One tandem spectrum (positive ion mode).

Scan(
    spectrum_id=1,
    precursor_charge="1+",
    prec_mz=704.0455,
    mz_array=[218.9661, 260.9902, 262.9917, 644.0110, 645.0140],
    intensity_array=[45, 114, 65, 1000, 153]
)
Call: Formula only (level 4): C19H21ClF3N3O20, [M+H]+. Observed at 0.2 min.

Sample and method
Source: Sarcophyton glaucum
MS platform: maXis
This injection: extract: dichloromethane-methanol (1:1); latitude and longitude as deposited: 7.27 N, 134.53 E; method: C18 reverse phase, ESI positive, maXis; material: soft coral tissue, dried; genotype: clade F
Data set: Sarcophyton coral samples from Palau
Repository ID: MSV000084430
